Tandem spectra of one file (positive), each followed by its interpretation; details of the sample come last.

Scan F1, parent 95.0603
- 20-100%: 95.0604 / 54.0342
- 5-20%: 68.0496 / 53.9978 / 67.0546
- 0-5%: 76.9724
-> The ion is C5H7N2+. Observed at 930 s.
Annotated peaks: 95.0604 = precursor | 68.0496 = C4H6N+ loss of HCN | 54.0342 = C3H4N+ loss of C2H3N

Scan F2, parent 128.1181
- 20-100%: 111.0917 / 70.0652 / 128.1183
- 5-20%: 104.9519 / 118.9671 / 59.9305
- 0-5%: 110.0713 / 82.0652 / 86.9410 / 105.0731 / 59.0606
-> The ion is C6H14N3+. Observed at 935 s.
Annotated peaks: 128.1183 = precursor | 111.0917 = C6H11N2+ loss of NH3 | 82.0652 = C5H8N+ loss of CH6N2 | 70.0652 = C4H8N+ loss of C2H6N2

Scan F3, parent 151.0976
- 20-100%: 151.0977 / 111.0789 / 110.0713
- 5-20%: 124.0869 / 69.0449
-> The ion is C7H11N4+. Observed at 937 s.
Annotated peaks: 151.0977 = precursor | 124.0869 = C6H10N3+ loss of HCN | 110.0713 = C5H8N3+ loss of C2H3N | 69.0449 = C3H5N2+ loss of C4H6N2

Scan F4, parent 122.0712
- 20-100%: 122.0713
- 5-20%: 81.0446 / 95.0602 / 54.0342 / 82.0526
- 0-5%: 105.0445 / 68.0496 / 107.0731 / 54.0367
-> The ion is C6H8N3+. Observed at 937 s.
Annotated peaks: 122.0713 = precursor | 105.0445 = C6H5N2+ loss of NH3 | 95.0602 = C5H7N2+ loss of HCN | 81.0446 = C4H5N2+ loss of C2H3N | 68.0496 = C4H6N+ loss of C2H2N2 | 54.0342 = C3H4N+ loss of C3H4N2

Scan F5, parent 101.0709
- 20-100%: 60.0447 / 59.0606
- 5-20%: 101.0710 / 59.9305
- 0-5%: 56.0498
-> The ion is C4H9N2O+. Observed at 938 s.
Annotated peaks: 101.0710 = precursor | 60.0447 = C2H6NO+ loss of C2H3N | 59.0606 = C2H7N2+ loss of C2H2O

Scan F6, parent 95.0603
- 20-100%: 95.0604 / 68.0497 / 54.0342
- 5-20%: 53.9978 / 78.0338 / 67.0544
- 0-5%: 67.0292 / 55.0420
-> The ion is C5H7N2+. Likely class: Organonitrogen compounds. Observed at 939 s.
Annotated peaks: 95.0604 = precursor | 78.0338 = C5H4N+ loss of NH3 | 68.0497 = C4H6N+ loss of HCN | 67.0292 = C3H3N2+ loss of C2H4 | 54.0342 = C3H4N+ loss of C2H3N

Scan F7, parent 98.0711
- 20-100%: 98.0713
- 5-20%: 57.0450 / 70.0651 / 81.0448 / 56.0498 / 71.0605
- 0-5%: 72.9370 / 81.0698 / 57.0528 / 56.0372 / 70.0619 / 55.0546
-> No confident match or formula. Observed at 941 s.

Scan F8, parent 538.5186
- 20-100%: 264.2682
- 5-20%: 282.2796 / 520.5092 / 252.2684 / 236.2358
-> Level 3: Cer 18:1;O2/16:0 | C34H67NO3 | [M+H]+. Double-bond positions are not determined. Observed at 943 s.
Annotated peaks: 520.5092 = C34H66NO2+ loss of H2O | 282.2796 = C18H36NO+ | 264.2682 = C18H34N+ | 252.2684 = C17H34N+

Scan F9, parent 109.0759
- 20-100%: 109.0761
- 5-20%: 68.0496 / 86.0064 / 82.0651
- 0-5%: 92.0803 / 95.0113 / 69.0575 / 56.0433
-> The ion is C6H9N2+. Observed at 945 s.
Annotated peaks: 109.0761 = precursor | 82.0651 = C5H8N+ loss of HCN | 68.0496 = C4H6N+ loss of C2H3N

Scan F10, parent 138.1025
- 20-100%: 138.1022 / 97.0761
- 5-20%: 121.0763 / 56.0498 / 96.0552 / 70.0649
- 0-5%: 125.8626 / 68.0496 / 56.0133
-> The ion is C7H12N3+. Observed at 945 s.
Annotated peaks: 138.1022 = precursor | 121.0763 = C7H9N2+ loss of NH3 | 97.0761 = C5H9N2+ loss of C2H3N | 96.0552 = C4H6N3+ loss of C3H6 | 70.0649 = C4H8N+ loss of C3H4N2 | 68.0496 = C4H6N+ loss of C3H6N2 | 56.0498 = C3H6N+ loss of C4H6N2

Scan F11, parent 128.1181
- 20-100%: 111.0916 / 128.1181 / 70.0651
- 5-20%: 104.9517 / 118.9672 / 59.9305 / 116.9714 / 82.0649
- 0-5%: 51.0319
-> The ion is C6H14N3+. Observed at 948 s.
Annotated peaks: 128.1181 = precursor | 111.0916 = C6H11N2+ loss of NH3 | 82.0649 = C5H8N+ loss of CH6N2 | 70.0651 = C4H8N+ loss of C2H6N2

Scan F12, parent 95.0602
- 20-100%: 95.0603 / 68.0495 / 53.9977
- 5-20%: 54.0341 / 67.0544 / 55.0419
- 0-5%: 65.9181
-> The ion is C5H7N2+. Observed at 949 s.
Annotated peaks: 95.0603 = precursor | 68.0495 = C4H6N+ loss of HCN | 54.0341 = C3H4N+ loss of C2H3N

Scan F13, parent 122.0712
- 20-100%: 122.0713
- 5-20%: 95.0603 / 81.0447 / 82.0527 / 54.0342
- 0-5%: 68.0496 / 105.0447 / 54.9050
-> The ion is C6H8N3+. Observed at 951 s.
Annotated peaks: 122.0713 = precursor | 105.0447 = C6H5N2+ loss of NH3 | 95.0603 = C5H7N2+ loss of HCN | 81.0447 = C4H5N2+ loss of C2H3N | 68.0496 = C4H6N+ loss of C2H2N2 | 54.0342 = C3H4N+ loss of C3H4N2

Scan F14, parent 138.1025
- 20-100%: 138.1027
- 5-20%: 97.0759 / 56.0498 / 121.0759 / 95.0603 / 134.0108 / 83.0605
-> The ion is C7H12N3+. Observed at 952 s.
Annotated peaks: 138.1027 = precursor | 121.0759 = C7H9N2+ loss of NH3 | 97.0759 = C5H9N2+ loss of C2H3N | 95.0603 = C5H7N2+ loss of C2H5N | 83.0605 = C4H7N2+ loss of C3H5N | 56.0498 = C3H6N+ loss of C4H6N2

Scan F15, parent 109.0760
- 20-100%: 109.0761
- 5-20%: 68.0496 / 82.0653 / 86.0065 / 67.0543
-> The ion is C6H9N2+. Observed at 952 s.
Annotated peaks: 109.0761 = precursor | 82.0653 = C5H8N+ loss of HCN | 68.0496 = C4H6N+ loss of C2H3N | 67.0543 = C5H7+ loss of CH2N2

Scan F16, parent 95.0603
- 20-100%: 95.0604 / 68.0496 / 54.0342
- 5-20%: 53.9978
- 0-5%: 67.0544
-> The ion is C5H7N2+. Observed at 955 s.
Annotated peaks: 95.0604 = precursor | 68.0496 = C4H6N+ loss of HCN | 54.0342 = C3H4N+ loss of C2H3N

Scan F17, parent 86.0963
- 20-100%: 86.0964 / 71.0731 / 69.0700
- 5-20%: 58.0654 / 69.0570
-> The ion is C5H12N+. Observed at 957 s.
Annotated peaks: 86.0964 = precursor | 69.0700 = C5H9+ loss of NH3 | 58.0654 = C3H8N+ loss of C2H4

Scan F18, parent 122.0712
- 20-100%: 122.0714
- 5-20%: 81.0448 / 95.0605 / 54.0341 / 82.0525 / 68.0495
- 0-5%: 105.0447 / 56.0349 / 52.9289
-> The ion is C6H8N3+. Observed at 958 s.
Annotated peaks: 122.0714 = precursor | 105.0447 = C6H5N2+ loss of NH3 | 95.0605 = C5H7N2+ loss of HCN | 81.0448 = C4H5N2+ loss of C2H3N | 68.0495 = C4H6N+ loss of C2H2N2 | 54.0341 = C3H4N+ loss of C3H4N2

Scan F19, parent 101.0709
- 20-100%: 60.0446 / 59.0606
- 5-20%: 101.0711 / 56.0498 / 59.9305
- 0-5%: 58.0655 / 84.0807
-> The ion is C4H9N2O+. Observed at 959 s.
Annotated peaks: 101.0711 = precursor | 60.0446 = C2H6NO+ loss of C2H3N | 59.0606 = C2H7N2+ loss of C2H2O | 58.0655 = C3H8N+ loss of HNCO | 56.0498 = C3H6N+ loss of CH3NO

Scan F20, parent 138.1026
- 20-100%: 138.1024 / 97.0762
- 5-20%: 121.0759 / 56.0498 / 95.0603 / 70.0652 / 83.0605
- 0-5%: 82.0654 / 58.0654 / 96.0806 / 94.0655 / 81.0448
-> The ion is C7H12N3+. Observed at 960 s.
Annotated peaks: 138.1024 = precursor | 121.0759 = C7H9N2+ loss of NH3 | 97.0762 = C5H9N2+ loss of C2H3N | 96.0806 = C6H10N+ loss of CH2N2 | 95.0603 = C5H7N2+ loss of C2H5N | 94.0655 = C6H8N+ loss of CH4N2 | 83.0605 = C4H7N2+ loss of C3H5N | 82.0654 = C5H8N+ loss of C2H4N2 | 81.0448 = C4H5N2+ loss of C3H7N | 70.0652 = C4H8N+ loss of C3H4N2 | 58.0654 = C3H8N+ loss of C4H4N2 | 56.0498 = C3H6N+ loss of C4H6N2

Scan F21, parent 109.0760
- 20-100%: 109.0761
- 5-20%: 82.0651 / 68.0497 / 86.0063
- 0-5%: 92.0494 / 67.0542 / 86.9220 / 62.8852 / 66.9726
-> The ion is C6H9N2+. Observed at 960 s.
Annotated peaks: 109.0761 = precursor | 92.0494 = C6H6N+ loss of NH3 | 82.0651 = C5H8N+ loss of HCN | 68.0497 = C4H6N+ loss of C2H3N | 67.0542 = C5H7+ loss of CH2N2

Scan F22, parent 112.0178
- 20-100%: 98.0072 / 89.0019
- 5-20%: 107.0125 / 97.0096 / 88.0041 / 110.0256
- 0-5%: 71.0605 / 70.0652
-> Not annotated. Observed at 963 s.

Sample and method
Species: Homo sapiens
Method: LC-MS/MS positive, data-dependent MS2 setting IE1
Extract: wet
Treatment: omnivore diet
Material: stool
Study: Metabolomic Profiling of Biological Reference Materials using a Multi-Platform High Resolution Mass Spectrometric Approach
Keywords: Metabolomics, Biofluid
